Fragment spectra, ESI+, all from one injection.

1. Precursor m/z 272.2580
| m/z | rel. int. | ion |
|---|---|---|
| 67.0546 | 6 | C5H7+ |
| 69.0705 | 6 | C5H9+ |
| 81.0702 | 6 | C6H9+ |
| 83.0855 | 4 |  |
| 93.0701 | 5 | C7H9+ |
| 95.0858 | 16 | C7H11+ |
| 109.1017 | 5 | C8H13+ |
| 121.1010 | 5 | C9H13+ |
| 139.9838 | 3 |  |
| 221.7819 | 4 |  |
| 224.2373 | 18 | C15H30N+ loss of CH4O2 |
| 236.2379 | 8 | C16H30N+ loss of 2 H2O |
| 254.2483 | 100 | C16H32NO+ loss of H2O |
Annotation: C16H34NO2+; most likely C16H33NO2 as [M+H]+. No structure assigned. (p = 0.97). RT 314 s.

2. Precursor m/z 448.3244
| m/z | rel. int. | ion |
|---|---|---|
| 75.0266 | 100 | C3H7S+ |
| 81.0701 | 7 | C6H9+ |
| 92.0530 | 27 | C3H10NS+ |
| 107.0855 | 6 | C8H11+ |
| 133.1014 | 6 | C10H13+ |
| 135.1169 | 7 | C10H15+ |
| 147.1169 | 6 | C11H15+ |
| 149.1327 | 6 | C11H17+ |
| 159.1167 | 6 | C12H15+ |
| 161.1327 | 12 | C12H17+ |
| 174.0950 | 9 | C8H16NOS+ |
| 175.1484 | 8 | C13H19+ |
| 201.1641 | 9 | C15H21+ |
| 321.2576 | 12 | C24H33+ |
| 339.2683 | 13 | C24H35O+ |
| 430.3141 | 39 | C27H44NOS+ loss of H2O |
| 431.3174 | 7 |  |
| 448.3245 | 18 | C27H46NO2S+ (precursor) |
Annotation: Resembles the [M+H-H2O]+ spectrum of Met-CDCA (CSCCC(NC(=O)CCC(C)C1CCC2C3C(O)CC4CC(O)CCC4(C)C3CCC12C)C(=O)O, m/z 506.3299); the precursor differs by -C2H2O2. Ion formula C27H46NO2S+. The formula is firmer than the structure. RT 316 s.

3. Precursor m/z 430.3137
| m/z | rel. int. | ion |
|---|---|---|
| 75.0267 | 100 | C3H7S+ |
| 81.0702 | 10 | C6H9+ |
| 92.0530 | 29 | C3H10NS+ |
| 95.0857 | 6 | C7H11+ |
| 133.1015 | 7 | C10H13+ |
| 135.1169 | 7 | C10H15+ |
| 147.1171 | 7 | C11H15+ |
| 149.1326 | 6 | C11H17+ |
| 159.1169 | 7 | C12H15+ |
| 161.1327 | 12 | C12H17+ |
| 174.0948 | 10 | C8H16NOS+ |
| 175.1483 | 9 | C13H19+ |
| 201.1643 | 10 | C15H21+ |
| 215.1795 | 7 | C16H23+ |
| 321.2586 | 8 | C24H33+ |
| 339.2691 | 11 | C24H35O+ loss of C3H9NS |
| 382.3105 | 6 | C26H40NO+ loss of CH4S |
| 430.3141 | 45 | C27H44NOS+ (precursor) |
Annotation: Ion formula probably C27H44NOS+. (p = 0.81). RT 318 s.

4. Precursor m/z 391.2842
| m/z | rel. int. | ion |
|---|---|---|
| 81.0701 | 11 | C6H9+ |
| 95.0857 | 10 | C7H11+ |
| 105.0701 | 17 | C8H9+ |
| 107.0856 | 8 | C8H11+ |
| 131.0857 | 8 | C10H11+ |
| 133.1013 | 17 | C10H13+ |
| 135.1167 | 9 | C10H15+ |
| 145.1013 | 11 | C11H13+ |
| 147.1170 | 11 | C11H15+ |
| 159.1171 | 46 | C12H15+ |
| 161.1327 | 12 | C12H17+ |
| 173.1331 | 11 | C13H17+ |
| 199.1484 | 12 | C15H19+ |
| 213.1646 | 9 | C16H21+ |
| 337.2526 | 18 | C24H33O+ loss of 3 H2O |
| 355.2638 | 100 | C24H35O2+ loss of 2 H2O |
| 356.2675 | 9 |  |
| 373.2740 | 45 | C24H37O3+ loss of H2O |
Annotation: C24H39O4+; most likely C24H38O4 as [M+H]+. No structure assigned. (p = 0.81). RT 318 s.
Candidates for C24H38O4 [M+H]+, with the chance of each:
CC(CCC(=O)O)C1CCC2C3CC(=O)C4CC(O)CCC4(C)C3CCC12C (9%)
3beta,7beta-Dihydroxychol-5-en-24-oic Acid, CC(CCC(=O)O)C1CCC2C3C(O)C=C4CC(O)CCC4(C)C3CCC12C (5%)
something else (86%)

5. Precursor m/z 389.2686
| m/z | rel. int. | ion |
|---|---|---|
| 81.0703 | 5 | C6H9+ |
| 85.0285 | 6 | C4H5O2+ |
| 95.0853 | 6 | C7H11+ |
| 119.0860 | 5 | C9H11+ |
| 121.1012 | 7 | C9H13+ |
| 147.1164 | 5 | C11H15+ |
| 157.1018 | 14 | C12H13+ |
| 159.1174 | 7 | C12H15+ |
| 161.0968 | 4 | C11H13O+ |
| 163.1114 | 6 | C11H15O+ |
| 175.1117 | 7 | C12H15O+ |
| 177.1270 | 7 | C12H17O+ |
| 212.8490 | 4 |  |
| 335.2371 | 7 | C24H31O+ loss of 3 H2O |
| 342.2433 | 4 |  |
| 353.2477 | 29 | C24H33O2+ loss of 2 H2O |
| 371.2567 | 7 | C24H35O3+ loss of H2O |
| 389.2694 | 100 | C24H37O4+ (precursor) |
Annotation: Composition C24H37O4+; not identified further. (p = 1.00). RT 319 s.

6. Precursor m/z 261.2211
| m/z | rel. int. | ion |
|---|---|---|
| 67.0546 | 11 | C5H7+ |
| 79.0545 | 10 | C6H7+ |
| 81.0701 | 18 | C6H9+ |
| 93.0700 | 18 | C7H9+ |
| 95.0856 | 20 | C7H11+ |
| 107.0856 | 17 | C8H11+ |
| 109.1014 | 11 | C8H13+ |
| 119.0857 | 7 | C9H11+ |
| 121.1013 | 29 | C9H13+ |
| 131.0857 | 7 | C10H11+ |
| 133.1012 | 10 | C10H13+ |
| 135.1169 | 20 | C10H15+ |
| 145.1015 | 9 | C11H13+ |
| 147.1170 | 14 | C11H15+ |
| 149.1326 | 8 | C11H17+ |
| 161.1327 | 13 | C12H17+ |
| 243.2109 | 20 | C18H27+ loss of H2O |
| 261.2214 | 100 | C18H29O+ (precursor) |
Annotation: Composition C18H29O+; not identified further. (p = 1.00). RT 320 s.

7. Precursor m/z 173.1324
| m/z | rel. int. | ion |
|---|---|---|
| 67.0547 | 4 | C5H7+ |
| 90.9038 | 5 |  |
| 107.8554 | 4 |  |
| 117.0696 | 5 | C9H9+ loss of C4H8 |
| 119.8848 | 3 |  |
| 122.0192 | 5 |  |
| 131.0856 | 46 | C10H11+ loss of C3H6 |
| 131.9297 | 4 |  |
| 132.0814 | 4 |  |
| 145.1014 | 18 | C11H13+ loss of C2H4 |
| 148.9774 | 8 |  |
| 149.9406 | 9 |  |
| 149.9606 | 6 |  |
| 150.0143 | 15 |  |
| 173.1328 | 100 | C13H17+ (precursor) |
Annotation: Composition C13H17+; not identified further. (p = 1.00). RT 321 s.
Candidates, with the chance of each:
1,4,4-trimethyl-2,3-dihydronaphthalen-1-ol, CC1(C)CCC(C)(O)c2ccccc21 as [M+H-H2O]+ (17%)
1,1,6-Trimethyl-1,2-dihydronaphthalene, Cc1ccc2c(c1)C=CCC2(C)C as [M+H]+ (6%)
2-(5,6,7,8-tetrahydronaphthalen-2-yl)propan-2-ol, CC(C)(O)c1ccc2c(c1)CCCC2 as [M+H-H2O]+ (5%)
something else (72%)

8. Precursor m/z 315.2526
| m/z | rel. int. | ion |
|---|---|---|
| 67.0548 | 21 | C5H7+ |
| 69.0702 | 18 | C5H9+ |
| 81.0703 | 46 | C6H9+ |
| 93.0702 | 16 | C7H9+ |
| 95.0857 | 54 | C7H11+ |
| 97.1011 | 11 | C7H13+ |
| 107.0856 | 11 | C8H11+ |
| 109.1013 | 38 | C8H13+ |
| 121.1015 | 27 | C9H13+ |
| 123.1171 | 23 | C9H15+ |
| 133.1017 | 12 | C10H13+ |
| 135.1171 | 15 | C10H15+ |
| 147.1169 | 12 | C11H15+ |
| 161.1326 | 12 | C12H17+ |
| 243.2112 | 12 | C18H27+ loss of H8O4 |
| 261.2208 | 31 | C18H29O+ loss of 3 H2O |
| 269.1915 | 12 |  |
| 279.2318 | 100 | C18H31O2+ loss of 2 H2O |
Annotation: C18H35O4+; most likely C18H34O4 as [M+H]+. No structure assigned. (p = 0.80). RT 321 s.
Candidates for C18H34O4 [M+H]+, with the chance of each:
18-hydroxy-(9,10)-epoxy-octadecanoate, O=C(O)CCCCCCCC1OC1CCCCCCCCO (10%)
something else (90%)

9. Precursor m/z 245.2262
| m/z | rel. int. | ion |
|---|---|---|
| 81.0702 | 14 | C6H9+ |
| 91.0543 | 8 | C7H7+ |
| 93.0701 | 5 | C7H9+ |
| 95.0856 | 23 | C7H11+ |
| 105.0701 | 11 | C8H9+ |
| 107.0857 | 11 | C8H11+ |
| 109.1015 | 11 | C8H13+ |
| 119.0856 | 24 | C9H11+ |
| 121.1013 | 14 | C9H13+ |
| 123.1169 | 5 | C9H15+ |
| 133.1013 | 31 | C10H13+ |
| 147.1172 | 24 | C11H15+ loss of C7H14 |
| 149.1324 | 9 | C11H17+ loss of C7H12 |
| 161.1330 | 14 | C12H17+ loss of C6H12 |
| 163.1488 | 17 | C12H19+ loss of C6H10 |
| 175.1479 | 17 | C13H19+ loss of C5H10 |
| 189.1634 | 8 | C14H21+ loss of C4H8 |
| 245.2270 | 100 | C18H29+ (precursor) |
Annotation: Composition C18H29+; not identified further. (p = 1.00). RT 323 s.

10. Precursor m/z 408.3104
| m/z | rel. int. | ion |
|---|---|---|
| 81.0702 | 13 |  |
| 95.0856 | 8 |  |
| 107.0859 | 9 | C8H11+ |
| 121.1010 | 8 |  |
| 133.1011 | 11 |  |
| 145.1010 | 50 |  |
| 147.1172 | 10 |  |
| 149.1331 | 10 |  |
| 175.1481 | 8 |  |
| 199.1485 | 10 |  |
| 213.1651 | 8 |  |
| 309.2579 | 100 | C23H33+ loss of CH9NO4 |
| 310.2617 | 9 |  |
| 337.2528 | 31 | C24H33O+ loss of H9NO3 |
| 355.2641 | 93 | C24H35O2+ loss of 2 H2O + NH3 |
| 373.2747 | 88 | C24H37O3+ loss of H2O + NH3 |
| 374.2788 | 10 |  |
| 391.2867 | 10 | C24H39O4+ loss of NH3 |
Annotation: [M+NH4]+ of C24H38O4. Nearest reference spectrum 12-Ketolithocholic acid, CC(CCC(=O)O)C1CCC2C3CCC4CC(O)CCC4(C)C3CC(=O)C12C; the fit is partial, so an isomer is as likely. RT 326 s.

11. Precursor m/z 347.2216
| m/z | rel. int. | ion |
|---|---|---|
| 80.9480 | 6 |  |
| 81.0703 | 7 | C6H9+ |
| 95.0862 | 6 | C7H11+ |
| 107.0856 | 10 | C8H11+ |
| 109.1015 | 6 | C8H13+ |
| 121.1012 | 7 | C9H13+ |
| 165.0913 | 100 | C10H13O2+ |
| 177.0914 | 7 | C11H13O2+ |
| 177.1281 | 12 | C12H17O+ |
| 189.0913 | 11 | C12H13O2+ |
| 189.1278 | 7 | C13H17O+ |
| 203.1072 | 54 | C13H15O2+ |
| 205.1223 | 9 | C13H17O2+ |
| 217.1232 | 8 | C14H17O2+ |
| 293.2133 | 7 | C18H29O3+ loss of C3H2O |
| 311.2001 | 9 | C21H27O2+ loss of 2 H2O |
| 329.2116 | 13 | C21H29O3+ loss of H2O |
| 347.2204 | 8 | C21H31O4+ (precursor) |
Annotation: C21H31O4+; most likely C21H30O4 as [M+H]+. No structure assigned. (p = 0.92). RT 331 s.
Candidates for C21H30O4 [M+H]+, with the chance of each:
Cc1c(C)c2c(c(C)c1O)C=CC(C)(CCCC(C)CCC(=O)O)O2 (in silico) (13%)
something else (87%)

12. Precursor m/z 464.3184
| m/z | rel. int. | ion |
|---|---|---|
| 59.0497 | 5 | C3H7O+ |
| 75.0267 | 100 | C3H7S+ |
| 92.0530 | 37 | C3H10NS+ |
| 159.1171 | 4 |  |
| 211.1483 | 3 |  |
| 319.2425 | 4 |  |
| 337.2515 | 5 | C24H33O+ |
| 416.3140 | 7 | C26H42NO3+ loss of CH4S |
| 446.3086 | 8 | C27H44NO2S+ loss of H2O |
| 464.3216 | 13 | C27H46NO3S+ (precursor) |
Annotation: Composition C27H46NO3S+; not identified further. Class: Steroids and steroid derivatives. (p = 0.96). RT 332 s.

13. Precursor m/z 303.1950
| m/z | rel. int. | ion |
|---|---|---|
| 81.0702 | 4 | C6H9+ |
| 93.0700 | 4 | C7H9+ |
| 95.0855 | 8 | C7H11+ |
| 107.0855 | 4 | C8H11+ |
| 109.1013 | 5 | C8H13+ |
| 121.1013 | 26 | C9H13+ |
| 133.1013 | 6 | C10H13+ |
| 137.0964 | 21 | C9H13O+ |
| 139.1118 | 10 | C9H15O+ |
| 147.1169 | 6 | C11H15+ |
| 149.0965 | 8 | C10H13O+ |
| 163.1120 | 6 | C11H15O+ |
| 167.1071 | 8 | C10H15O2+ |
| 180.1024 | 6 |  |
| 239.1795 | 7 | C18H23+ loss of CH2O2 + H2O |
| 257.1901 | 32 | C18H25O+ loss of CH2O2 |
| 285.1841 | 4 | C19H25O2+ loss of H2O |
| 303.1955 | 100 | C19H27O3+ (precursor) |
Annotation: Composition C19H27O3+; not identified further. Class: Prenol lipids. (p = 1.00). RT 333 s.

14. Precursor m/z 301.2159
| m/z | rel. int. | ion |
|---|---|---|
| 57.0705 | 20 | C4H9+ |
| 58.9377 | 15 |  |
| 60.0450 | 37 |  |
| 88.0760 | 35 |  |
| 95.0855 | 40 | C7H11+ |
| 106.0866 | 28 |  |
| 109.1008 | 39 | C8H13+ |
| 121.1011 | 32 | C9H13+ |
| 133.1012 | 42 | C10H13+ |
| 135.1167 | 30 | C10H15+ |
| 147.1175 | 29 | C11H15+ |
| 159.1168 | 24 | C12H15+ |
| 168.8583 | 22 |  |
| 173.1329 | 30 | C13H17+ |
| 190.0291 | 26 |  |
| 211.9174 | 24 |  |
| 255.2112 | 100 | C19H27+ loss of CH2O2 |
| 301.2163 | 94 | C20H29O2+ (precursor) |
Annotation: Composition C20H29O2+; not identified further. (p = 0.99). RT 336 s.

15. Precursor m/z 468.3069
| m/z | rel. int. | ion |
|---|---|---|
| 60.0811 | 3 |  |
| 86.0965 | 19 | C5H12N+ |
| 104.1071 | 93 | C5H14NO+ |
| 125.0000 | 4 | C2H6O4P+ |
| 184.0736 | 100 | C5H15NO4P+ |
| 285.2421 | 3 |  |
| 355.2635 | 13 |  |
| 418.3526 | 3 |  |
| 450.2995 | 4 |  |
| 468.3088 | 20 | C22H47NO7P+ (precursor) |
Annotation: [M+H]+ of LPC 14:0, C22H46NO7P (rule-based lipid annotation). RT 338 s.

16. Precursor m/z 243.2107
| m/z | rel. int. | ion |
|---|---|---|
| 81.0701 | 3 | C6H9+ |
| 82.0636 | 2 |  |
| 93.0699 | 3 | C7H9+ |
| 105.0697 | 3 | C8H9+ |
| 117.0703 | 2 | C9H9+ |
| 119.0856 | 4 | C9H11+ |
| 123.1155 | 2 |  |
| 131.0858 | 14 | C10H11+ |
| 133.1015 | 4 | C10H13+ |
| 143.9762 | 2 |  |
| 145.1016 | 14 | C11H13+ loss of C7H14 |
| 147.1173 | 2 | C11H15+ loss of C7H12 |
| 159.1175 | 11 | C12H15+ loss of C6H12 |
| 161.1327 | 3 | C12H17+ loss of C6H10 |
| 173.1329 | 21 | C13H17+ loss of C5H10 |
| 187.1485 | 11 | C14H19+ loss of C4H8 |
| 201.1631 | 3 | C15H21+ loss of C3H6 |
| 243.2112 | 100 | C18H27+ (precursor) |
Annotation: Composition C18H27+; not identified further. (p = 1.00). RT 339 s.
Candidates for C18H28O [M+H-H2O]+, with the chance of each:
CCC=CCC=CCC=CC=CC(O)CC=CCC (in silico) (4%)
CCC=CCC=CC=CC(O)CC=CCC=CCC (in silico) (3%)
CCC=CCC=CCC=CCC=CC=CC(O)CC (in silico) (3%)
something else (90%)

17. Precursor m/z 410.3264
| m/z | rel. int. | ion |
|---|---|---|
| 81.0702 | 6 | C6H9+ |
| 95.0857 | 18 | C7H11+ |
| 107.0855 | 6 | C8H11+ |
| 121.1017 | 6 | C9H13+ |
| 135.1172 | 6 | C10H15+ |
| 147.1172 | 6 | C11H15+ |
| 149.1326 | 11 | C11H17+ |
| 161.1330 | 6 | C12H17+ |
| 175.1481 | 11 | C13H19+ |
| 195.1378 | 5 | C12H19O2+ |
| 215.1799 | 15 | C16H23+ |
| 243.2104 | 5 |  |
| 247.1687 | 6 |  |
| 261.1864 | 5 |  |
| 321.2579 | 6 | C24H33+ loss of H11NO4 |
| 339.2699 | 13 | C24H35O+ loss of H9NO3 |
| 357.2796 | 100 | C24H37O2+ loss of 2 H2O + NH3 |
| 358.2830 | 11 |  |
Annotation: Putatively Deoxycholic acid (C24H40O4, [M+NH4]+): C(CC(=O)O)C(C)C1CCC2C3CCC4CC(O)CCC4(C)C3CC(O)C12C The spectrum does not separate it from ChenoDeoxyCholic acid (CC(CCC(=O)O)C1CCC2C3C(O)CC4CC(O)CCC4(C)C3CCC12C). RT 343 s.

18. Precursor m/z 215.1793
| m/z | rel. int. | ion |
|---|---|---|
| 79.0544 | 2 | C6H7+ |
| 81.0701 | 5 | C6H9+ |
| 93.0699 | 5 | C7H9+ |
| 95.0856 | 8 | C7H11+ |
| 105.0700 | 9 | C8H9+ |
| 107.0856 | 8 | C8H11+ |
| 109.1013 | 4 | C8H13+ |
| 119.0857 | 10 | C9H11+ loss of C7H12 |
| 121.1013 | 8 | C9H13+ loss of C7H10 |
| 131.0857 | 4 | C10H11+ loss of C6H12 |
| 133.1013 | 11 | C10H13+ loss of C6H10 |
| 135.1169 | 3 | C10H15+ loss of C6H8 |
| 145.1013 | 11 | C11H13+ loss of C5H10 |
| 147.1169 | 3 | C11H15+ loss of C5H8 |
| 159.1170 | 14 | C12H15+ loss of C4H8 |
| 173.1326 | 7 | C13H17+ loss of C3H6 |
| 187.1484 | 2 | C14H19+ loss of C2H4 |
| 215.1798 | 100 | C16H23+ (precursor) |
Annotation: Composition C16H23+; not identified further. (p = 1.00). RT 344 s.

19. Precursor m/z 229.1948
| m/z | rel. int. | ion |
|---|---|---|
| 81.0701 | 7 | C6H9+ |
| 93.0700 | 5 | C7H9+ |
| 95.0856 | 8 | C7H11+ |
| 105.0700 | 6 | C8H9+ |
| 107.0857 | 7 | C8H11+ |
| 109.1012 | 4 | C8H13+ |
| 119.0856 | 8 | C9H11+ |
| 121.1013 | 9 | C9H13+ |
| 133.1013 | 10 | C10H13+ loss of C7H12 |
| 135.1168 | 9 | C10H15+ loss of C7H10 |
| 145.1015 | 5 | C11H13+ loss of C6H12 |
| 147.1170 | 10 | C11H15+ loss of C6H10 |
| 149.1328 | 4 | C11H17+ loss of C6H8 |
| 159.1171 | 9 | C12H15+ loss of C5H10 |
| 173.1327 | 11 | C13H17+ loss of C4H8 |
| 187.1481 | 6 | C14H19+ loss of C3H6 |
| 201.1639 | 4 | C15H21+ loss of C2H4 |
| 229.1954 | 100 | C17H25+ (precursor) |
Annotation: Composition C17H25+; not identified further. (p = 0.99). RT 344 s.

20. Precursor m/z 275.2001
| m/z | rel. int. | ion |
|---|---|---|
| 81.0702 | 18 | C6H9+ |
| 93.0700 | 15 | C7H9+ |
| 95.0856 | 22 | C7H11+ |
| 105.0698 | 14 | C8H9+ |
| 107.0855 | 15 | C8H11+ |
| 109.1013 | 16 | C8H13+ |
| 119.0856 | 17 | C9H11+ |
| 121.1014 | 18 | C9H13+ |
| 133.1013 | 21 | C10H13+ |
| 135.1168 | 16 | C10H15+ |
| 145.1012 | 12 | C11H13+ |
| 147.1170 | 33 | C11H15+ |
| 161.1328 | 24 | C12H17+ |
| 175.1482 | 11 | C13H19+ |
| 215.1794 | 12 | C16H23+ loss of C2H4O2 |
| 239.1799 | 13 | C18H23+ loss of 2 H2O |
| 257.1906 | 17 | C18H25O+ loss of H2O |
| 275.2004 | 100 | C18H27O2+ (precursor) |
Annotation: Composition C18H27O2+; not identified further. (p = 1.00). RT 345 s.

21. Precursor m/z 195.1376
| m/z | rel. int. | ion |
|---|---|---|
| 58.0658 | 6 |  |
| 71.9522 | 6 |  |
| 79.0545 | 6 | C6H7+ |
| 81.0701 | 54 | C6H9+ |
| 93.0700 | 26 | C7H9+ |
| 95.0856 | 18 | C7H11+ |
| 107.0856 | 19 | C8H11+ loss of C4H8O2 |
| 113.9638 | 20 |  |
| 121.1012 | 8 | C9H13+ loss of C3H6O2 |
| 131.9742 | 9 |  |
| 133.1013 | 13 | C10H13+ loss of C2H6O2 |
| 135.0441 | 16 |  |
| 135.1169 | 100 | C10H15+ loss of C2H4O2 |
| 136.1204 | 6 |  |
| 149.1326 | 12 | C11H17+ loss of CH2O2 |
| 159.1170 | 13 | C12H15+ loss of 2 H2O |
| 177.1275 | 28 | C12H17O+ loss of H2O |
| 195.1382 | 18 | C12H19O2+ (precursor) |
Annotation: C12H19O2+; most likely C12H18O2 as [M+H]+. No structure assigned. (p = 0.96). RT 345 s.

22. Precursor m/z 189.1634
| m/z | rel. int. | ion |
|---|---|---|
| 55.0548 | 2 | C4H7+ |
| 67.0546 | 3 | C5H7+ |
| 79.0546 | 3 | C6H7+ |
| 81.0701 | 17 | C6H9+ |
| 91.0543 | 4 | C7H7+ loss of C7H14 |
| 93.0700 | 13 | C7H9+ loss of C7H12 |
| 95.0856 | 25 | C7H11+ loss of C7H10 |
| 105.0700 | 11 | C8H9+ loss of C6H12 |
| 107.0856 | 17 | C8H11+ loss of C6H10 |
| 109.1013 | 8 | C8H13+ loss of C6H8 |
| 119.0856 | 13 | C9H11+ loss of C5H10 |
| 121.1012 | 3 | C9H13+ loss of C5H8 |
| 133.1012 | 25 | C10H13+ loss of C4H8 |
| 145.1014 | 2 | C11H13+ loss of C3H8 |
| 147.1169 | 14 | C11H15+ loss of C3H6 |
| 161.1326 | 10 | C12H17+ loss of C2H4 |
| 171.1173 | 3 |  |
| 189.1640 | 100 | C14H21+ (precursor) |
Annotation: Composition C14H21+; not identified further. (p = 1.00). RT 345 s.

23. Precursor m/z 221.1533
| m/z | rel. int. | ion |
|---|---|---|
| 69.0703 | 6 | C5H9+ |
| 81.0701 | 17 | C6H9+ |
| 93.0701 | 13 | C7H9+ |
| 95.0855 | 9 | C7H11+ |
| 105.0700 | 19 | C8H9+ |
| 107.0857 | 40 | C8H11+ |
| 119.0854 | 23 | C9H11+ |
| 121.1012 | 6 | C9H13+ |
| 133.1014 | 12 | C10H13+ loss of C4H8O2 |
| 143.0857 | 8 | C11H11+ loss of C3H10O2 |
| 159.1169 | 16 | C12H15+ loss of C2H6O2 |
| 161.1327 | 100 | C12H17+ loss of C2H4O2 |
| 165.0912 | 12 | C10H13O2+ loss of C4H8 |
| 175.1121 | 7 | C12H15O+ loss of C2H6O |
| 175.1485 | 18 | C13H19+ loss of CH2O2 |
| 185.1328 | 18 | C14H17+ loss of 2 H2O |
| 203.1434 | 42 | C14H19O+ loss of H2O |
| 221.1540 | 70 | C14H21O2+ (precursor) |
Annotation: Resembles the [M+H-H2O]+ spectrum of Walleminone (C=C1CC(O)C(O)C(C)C(=O)CC2C1CC2(C)C, m/z 235.1693); the precursor differs by -CH2. Ion formula C14H21O2+. Treat the relationship as a lead only. RT 346 s.

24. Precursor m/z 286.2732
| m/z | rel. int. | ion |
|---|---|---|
| 56.0500 | 3 | C3H6N+ |
| 57.0705 | 5 | C4H9+ |
| 60.0449 | 10 | C2H6NO+ |
| 67.0420 | 2 |  |
| 69.0703 | 4 | C5H9+ |
| 71.0861 | 4 | C5H11+ |
| 81.0703 | 4 | C6H9+ |
| 83.0858 | 2 | C6H11+ |
| 86.0602 | 4 | C4H8NO+ |
| 95.0856 | 12 | C7H11+ |
| 109.1011 | 3 | C8H13+ |
| 226.2536 | 2 | C15H32N+ loss of C2H4O2 |
| 240.2694 | 8 | C16H34N+ loss of CH2O2 |
| 250.2541 | 3 | C17H32N+ loss of 2 H2O |
| 256.2637 | 42 | C16H34NO+ loss of CH2O |
| 257.2675 | 2 |  |
| 268.2638 | 30 | C17H34NO+ loss of H2O |
| 286.2742 | 100 | C17H36NO2+ (precursor) |
Annotation: Composition C17H36NO2+; not identified further. (p = 1.00). RT 348 s.

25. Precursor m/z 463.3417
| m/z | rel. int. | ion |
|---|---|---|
| 69.0703 | 10 | C5H9+ |
| 75.0267 | 8 |  |
| 83.0860 | 3 |  |
| 195.0656 | 13 | C10H11O4+ |
| 209.0811 | 8 | C11H13O4+ |
| 223.0972 | 10 | C12H15O4+ |
| 237.1125 | 8 | C13H17O4+ |
| 251.1276 | 4 | C14H19O4+ |
| 419.2184 | 8 |  |
| 420.2229 | 4 |  |
| 445.3322 | 100 | C28H45O4+ loss of H2O |
| 446.3369 | 15 |  |
| 463.3458 | 10 | C28H47O5+ (precursor) |
Annotation: Ion formula probably C28H47O5+. (p = 0.66). RT 348 s.

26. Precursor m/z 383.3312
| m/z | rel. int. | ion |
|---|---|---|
| 69.0704 | 29 | C5H9+ |
| 81.0703 | 37 | C6H9+ |
| 95.0857 | 46 | C7H11+ |
| 107.0859 | 20 | C8H11+ |
| 109.1013 | 44 | C8H13+ |
| 119.0858 | 10 | C9H11+ |
| 121.1014 | 18 | C9H13+ |
| 131.0858 | 21 | C10H11+ |
| 145.1014 | 25 | C11H13+ |
| 147.1174 | 10 | C11H15+ |
| 159.1174 | 17 | C12H15+ |
| 161.1325 | 18 | C12H17+ |
| 173.1327 | 9 | C13H17+ |
| 187.1483 | 33 | C14H19+ |
| 213.1645 | 33 | C16H21+ |
| 231.1743 | 20 | C16H23O+ |
| 365.3214 | 29 | C27H41+ loss of H2O |
| 383.3323 | 100 | C27H43O+ (precursor) |
Annotation: Composition C27H43O+; not identified further. (p = 1.00). RT 351 s.
Candidates, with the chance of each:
7-dehydrodesmosterol, CC(C)=CCCC(C)C1CCC2C3=CC=C4CC(O)CCC4(C)C3CCC21C as [M+H]+ (30%)
CC(CCCC(C)(C)O)C1CCC2C3=C(CCC21C)C1(C)CCC(O)CC1=CC3 as [M+H-H2O]+ (12%)
7alpha,25-dihydroxycholesterol, CC(CCCC(C)(C)O)C1CCC2C3C(O)C=C4CC(O)CCC4(C)C3CCC12C as [M+H-2H2O]+ (10%)
25-Hydroxytachysterol 3, CC1=C(C=CC2=CCCC3(C)C2CCC3C(C)CCCC(C)(C)O)CC(O)CC1 as [M+H-H2O]+ (4%)
something else (44%)

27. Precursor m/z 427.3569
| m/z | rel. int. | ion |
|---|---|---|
| 81.0702 | 41 | C6H9+ |
| 95.0858 | 70 | C7H11+ |
| 105.0704 | 32 | C8H9+ |
| 107.0854 | 42 | C8H11+ |
| 109.1015 | 45 | C8H13+ |
| 119.0858 | 97 | C9H11+ |
| 121.1018 | 34 | C9H13+ |
| 133.1017 | 44 | C10H13+ |
| 135.1165 | 38 | C10H15+ |
| 145.1019 | 31 | C11H13+ |
| 159.1173 | 45 | C12H15+ |
| 161.1327 | 58 | C12H17+ |
| 173.1329 | 42 | C13H17+ |
| 175.1487 | 39 | C13H19+ |
| 189.1638 | 38 | C14H21+ |
| 201.1638 | 65 | C15H21+ |
| 219.1751 | 100 | C15H23O+ |
| 427.3569 | 42 | C29H47O2+ (precursor) |
Annotation: Composition C29H47O2+; not identified further. Class: Prenol lipids. (p = 1.00). RT 352 s.

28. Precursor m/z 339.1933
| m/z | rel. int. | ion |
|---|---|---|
| 253.1949 | 8 | C19H25+ loss of CH3NaO3 |
| 299.2010 | 8 | C20H27O2+ loss of HNaO |
| 321.1826 | 100 | C20H26NaO2+ loss of H2O |
| 321.2588 | 5 |  |
| 322.1865 | 12 |  |
| 339.1934 | 18 | C20H28NaO3+ (precursor) |
Annotation: C20H28NaO3+; most likely C20H28O3 as [M+Na]+. No structure assigned. (p = 0.92). RT 354 s.
Candidates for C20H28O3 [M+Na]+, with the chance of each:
CC(C)(O)c1ccc2c(c1)CCC1C(C)(C(=O)O)CCCC21C (47%)
CC(C)c1ccc2c(c1)C(O)CC1C(C)(C(=O)O)CCCC21C (10%)
something else (43%)

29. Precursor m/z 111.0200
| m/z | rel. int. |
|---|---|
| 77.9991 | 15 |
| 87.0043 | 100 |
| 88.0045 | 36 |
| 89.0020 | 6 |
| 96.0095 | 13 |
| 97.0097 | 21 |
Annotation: Not annotated. RT 355 s.

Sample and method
Organism: Rattus norvegicus
Acquired on: Q Exactive
Preparation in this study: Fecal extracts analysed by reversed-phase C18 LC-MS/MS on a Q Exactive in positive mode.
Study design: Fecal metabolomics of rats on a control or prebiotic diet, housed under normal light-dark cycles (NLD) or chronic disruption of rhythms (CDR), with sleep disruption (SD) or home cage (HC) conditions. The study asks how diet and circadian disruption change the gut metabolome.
This injection: treatment: control diet; material: feces
Title: ONR Primary - Rat - fecal
